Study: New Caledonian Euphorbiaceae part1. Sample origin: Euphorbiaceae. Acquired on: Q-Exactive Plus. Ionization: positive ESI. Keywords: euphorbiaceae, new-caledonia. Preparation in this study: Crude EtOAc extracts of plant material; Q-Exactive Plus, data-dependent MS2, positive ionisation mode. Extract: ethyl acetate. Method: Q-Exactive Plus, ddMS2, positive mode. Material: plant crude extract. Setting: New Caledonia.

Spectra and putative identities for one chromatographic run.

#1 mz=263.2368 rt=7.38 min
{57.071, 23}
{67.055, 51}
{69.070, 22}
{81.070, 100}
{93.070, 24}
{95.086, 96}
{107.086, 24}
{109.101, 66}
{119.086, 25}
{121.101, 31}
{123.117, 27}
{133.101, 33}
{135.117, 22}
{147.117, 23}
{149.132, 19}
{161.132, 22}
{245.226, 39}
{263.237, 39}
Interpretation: Putatively 2,4,6-Tri-tert-butylphenol (C18H30O, [M+H]+): CC(C)(C)c1cc(C(C)(C)C)c(O)c(C(C)(C)C)c1. Belongs to Benzene and substituted derivatives.
Peaks:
263.237 C18H31O+ precursor
245.226 C18H29+
161.132 C12H17+
149.132 C11H17+
147.117 C11H15+
135.117 C10H15+
133.101 C10H13+
123.117 C9H15+
119.086 C9H11+
109.101 C8H13+
107.086 C8H11+
95.086 C7H11+
93.070 C7H9+
81.070 C6H9+
69.070 C5H9+
67.055 C5H7+
57.071 C4H9+

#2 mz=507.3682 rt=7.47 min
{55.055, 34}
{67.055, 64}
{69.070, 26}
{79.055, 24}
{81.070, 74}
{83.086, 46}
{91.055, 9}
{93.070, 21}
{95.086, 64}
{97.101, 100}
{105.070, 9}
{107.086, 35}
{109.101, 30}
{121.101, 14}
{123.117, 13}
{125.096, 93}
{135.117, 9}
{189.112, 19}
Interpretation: No confident match or formula.

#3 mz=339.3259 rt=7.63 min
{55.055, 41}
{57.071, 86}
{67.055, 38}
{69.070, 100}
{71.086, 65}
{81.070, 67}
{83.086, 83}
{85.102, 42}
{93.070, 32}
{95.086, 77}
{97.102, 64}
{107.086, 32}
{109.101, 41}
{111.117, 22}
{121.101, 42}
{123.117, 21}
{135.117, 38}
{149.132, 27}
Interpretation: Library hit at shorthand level: FA 22:1 | C22H42O2 | [M+H]+. (fatty acid).
Peaks:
149.132 C11H17+
135.117 C10H15+
123.117 C9H15+
111.117 C8H15+
109.101 C8H13+
107.086 C8H11+
97.102 C7H13+
95.086 C7H11+
93.070 C7H9+
85.102 C6H13+
83.086 C6H11+
81.070 C6H9+
71.086 C5H11+
69.070 C5H9+
67.055 C5H7+
57.071 C4H9+
55.055 C4H7+

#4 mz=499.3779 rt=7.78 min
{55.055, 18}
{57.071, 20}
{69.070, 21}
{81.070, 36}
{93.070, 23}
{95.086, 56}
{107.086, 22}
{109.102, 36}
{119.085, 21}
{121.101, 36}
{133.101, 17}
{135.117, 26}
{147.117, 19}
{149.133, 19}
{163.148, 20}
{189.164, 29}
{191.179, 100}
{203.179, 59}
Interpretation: Formula C32H50O4, ion [M+H]+. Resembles Ursolic acid 3-acetate (CC(=O)OC1CCC2(C)C(CCC3(C)C2CC=C2C4C(C)C(C)CCC4(C(=O)O)CCC23C)C1(C)C) but not peak for peak; possibly an isomer. Ambiguous: Oleanolic acid 3-acetate (CC(=O)OC1CCC2(C)C(CCC3(C)C2CC=C2C4CC(C)(C)CCC4(C(=O)O)CCC23C)C1(C)C) fits too. Class: Lipids and lipid-like molecules / Prenol lipids.
Peaks:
203.179 C15H23+
191.179 C14H23+
189.164 C14H21+
163.148 C12H19+
149.133 C11H17+
147.117 C11H15+
135.117 C10H15+
133.101 C10H13+
119.085 C9H11+
109.102 C8H13+
107.086 C8H11+
95.086 C7H11+
93.070 C7H9+
81.070 C6H9+
69.070 C5H9+

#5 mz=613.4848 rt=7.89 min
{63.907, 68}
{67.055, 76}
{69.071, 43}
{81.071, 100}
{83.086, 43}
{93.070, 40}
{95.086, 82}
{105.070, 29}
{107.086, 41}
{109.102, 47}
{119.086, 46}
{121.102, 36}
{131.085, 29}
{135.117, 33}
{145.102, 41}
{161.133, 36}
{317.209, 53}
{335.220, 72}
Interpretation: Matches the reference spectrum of DG 36:6: C39H64O5, ion [M+H]+. Compound class: diacylglycerol.
Peaks:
161.133 C12H17+
145.102 C11H13+
135.117 C10H15+
131.085 C10H11+
119.086 C9H11+
109.102 C8H13+
107.086 C8H11+
105.070 C8H9+
95.086 C7H11+
93.070 C7H9+
83.086 C6H11+
81.071 C6H9+
69.071 C5H9+
67.055 C5H7+

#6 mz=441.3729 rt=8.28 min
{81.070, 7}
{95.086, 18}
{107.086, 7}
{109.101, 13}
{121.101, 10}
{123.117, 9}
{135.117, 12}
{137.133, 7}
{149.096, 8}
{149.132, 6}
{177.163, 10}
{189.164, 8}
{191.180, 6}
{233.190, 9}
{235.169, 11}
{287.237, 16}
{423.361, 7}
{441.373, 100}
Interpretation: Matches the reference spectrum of 11-oxo-alpha-amyrin. Formula C30H48O2, ion [M+H]+, structure C1(O)CCC2(C)C(CCC3(C)C2C(=O)C=C2C4C(C)C(C)CCC4(C)CCC23C)C1(C)C. Compound class: Prenol lipids.
Peaks:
441.373 C30H49O2+ precursor
287.237 C20H31O+
235.169 C15H23O2+
233.190 C16H25O+
191.180 C14H23+
189.164 C14H21+
177.163 C13H21+
149.132 C11H17+
149.096 C10H13O+
137.133 C10H17+
135.117 C10H15+
123.117 C9H15+
109.101 C8H13+
107.086 C8H11+
95.086 C7H11+
81.070 C6H9+

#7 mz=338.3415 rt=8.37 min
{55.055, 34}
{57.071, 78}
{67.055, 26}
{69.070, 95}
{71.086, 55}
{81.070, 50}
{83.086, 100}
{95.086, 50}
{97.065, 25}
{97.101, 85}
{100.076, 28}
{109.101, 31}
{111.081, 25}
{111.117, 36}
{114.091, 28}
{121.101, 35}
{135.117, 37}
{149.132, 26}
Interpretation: [M+H]+ of FA 22:1 amide, C22H43NO; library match, given at the level the spectrum supports. Belongs to fatty acid amide.
Peaks:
149.132 C11H17+
135.117 C10H15+
114.091 C6H12NO+
111.117 C8H15+
111.081 C7H11O+
109.101 C8H13+
100.076 C5H10NO+
97.101 C7H13+
97.065 C6H9O+
95.086 C7H11+
83.086 C6H11+
81.070 C6H9+
71.086 C5H11+
69.070 C5H9+
67.055 C5H7+
57.071 C4H9+
55.055 C4H7+

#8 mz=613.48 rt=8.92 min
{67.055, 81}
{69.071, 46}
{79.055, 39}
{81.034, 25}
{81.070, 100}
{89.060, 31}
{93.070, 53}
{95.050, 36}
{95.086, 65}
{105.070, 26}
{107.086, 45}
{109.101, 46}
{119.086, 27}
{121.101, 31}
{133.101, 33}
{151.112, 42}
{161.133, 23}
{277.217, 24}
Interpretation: Tentative: DG 36:6 (C39H64O5, [M+H]+). Class: diacylglycerol.
Peaks:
161.133 C12H17+
133.101 C10H13+
119.086 C9H11+
109.101 C8H13+
107.086 C8H11+
105.070 C8H9+
95.086 C7H11+
93.070 C7H9+
81.070 C6H9+
79.055 C6H7+
69.071 C5H9+
67.055 C5H7+

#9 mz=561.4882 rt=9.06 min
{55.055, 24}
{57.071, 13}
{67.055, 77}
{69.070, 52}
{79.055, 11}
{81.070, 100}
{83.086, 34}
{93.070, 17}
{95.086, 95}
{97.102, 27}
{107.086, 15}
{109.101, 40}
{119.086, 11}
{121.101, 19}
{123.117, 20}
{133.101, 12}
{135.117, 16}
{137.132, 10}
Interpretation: [2M+H]+ of C18H32O2. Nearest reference: FA 18:2; the fit is partial. (fatty acid).
Peaks:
137.132 C10H17+
135.117 C10H15+
133.101 C10H13+
123.117 C9H15+
119.086 C9H11+
109.101 C8H13+
107.086 C8H11+
97.102 C7H13+
95.086 C7H11+
93.070 C7H9+
83.086 C6H11+
81.070 C6H9+
79.055 C6H7+

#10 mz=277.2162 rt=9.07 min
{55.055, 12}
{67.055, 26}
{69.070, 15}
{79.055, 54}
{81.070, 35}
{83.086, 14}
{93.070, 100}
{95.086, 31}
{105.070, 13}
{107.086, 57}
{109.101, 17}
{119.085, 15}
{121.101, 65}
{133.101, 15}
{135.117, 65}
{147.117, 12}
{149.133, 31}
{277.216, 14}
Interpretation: C18H30O3, seen as [M+H-H2O]+: FA 18:3;O. The places of the oxygens and of any double bond are not determined. (fatty acid).
Peaks:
277.216 C18H29O2+ precursor
149.133 C11H17+
147.117 C11H15+
135.117 C10H15+
133.101 C10H13+
119.085 C9H11+
109.101 C8H13+
107.086 C8H11+
105.070 C8H9+
95.086 C7H11+
93.070 C7H9+
83.086 C6H11+
81.070 C6H9+
79.055 C6H7+
69.070 C5H9+
67.055 C5H7+
55.055 C4H7+

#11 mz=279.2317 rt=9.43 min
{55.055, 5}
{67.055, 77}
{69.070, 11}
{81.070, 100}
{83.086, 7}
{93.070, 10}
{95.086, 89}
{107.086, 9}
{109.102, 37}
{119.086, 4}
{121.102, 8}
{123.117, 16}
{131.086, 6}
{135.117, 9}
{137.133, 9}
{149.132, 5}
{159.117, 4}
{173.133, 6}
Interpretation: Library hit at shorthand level: FA 18:3 | C18H30O2 | [M+H]+. Belongs to fatty acid.
Peaks:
149.132 C11H17+
137.133 C10H17+
135.117 C10H15+
131.086 C10H11+
123.117 C9H15+
119.086 C9H11+
109.102 C8H13+
107.086 C8H11+
95.086 C7H11+
93.070 C7H9+
83.086 C6H11+
81.070 C6H9+
69.070 C5H9+
67.055 C5H7+
55.055 C4H7+

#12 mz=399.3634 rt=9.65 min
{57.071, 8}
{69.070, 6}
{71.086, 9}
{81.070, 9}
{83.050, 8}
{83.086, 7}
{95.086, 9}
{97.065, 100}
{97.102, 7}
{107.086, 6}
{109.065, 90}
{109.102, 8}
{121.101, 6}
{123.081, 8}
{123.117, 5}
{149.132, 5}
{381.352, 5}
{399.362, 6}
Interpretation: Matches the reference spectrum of Brassicasterol. Formula C28H46O, ion [M+H]+, structure CC(C)C(C)C=CC(C)C1CCC2C3CC=C4CC(O)CCC4(C)C3CCC12C.
Peaks:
399.362 C28H47O+ precursor
381.352 C28H45+
149.132 C11H17+
123.117 C9H15+
123.081 C8H11O+
109.065 C7H9O+
107.086 C8H11+
97.102 C7H13+
97.065 C6H9O+
95.086 C7H11+
83.050 C5H7O+
81.070 C6H9+
71.086 C5H11+

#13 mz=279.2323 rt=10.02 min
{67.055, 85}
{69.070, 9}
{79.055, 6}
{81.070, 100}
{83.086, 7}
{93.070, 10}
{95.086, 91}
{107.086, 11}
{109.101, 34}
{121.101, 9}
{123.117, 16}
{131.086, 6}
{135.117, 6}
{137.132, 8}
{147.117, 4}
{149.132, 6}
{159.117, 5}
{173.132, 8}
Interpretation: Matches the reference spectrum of FA 18:3: C18H30O2, ion [M+H]+. Double-bond position and branching are not determined.
Peaks:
149.132 C11H17+
147.117 C11H15+
137.132 C10H17+
135.117 C10H15+
131.086 C10H11+
123.117 C9H15+
109.101 C8H13+
107.086 C8H11+
95.086 C7H11+
93.070 C7H9+
83.086 C6H11+
81.070 C6H9+
79.055 C6H7+
69.070 C5H9+
67.055 C5H7+
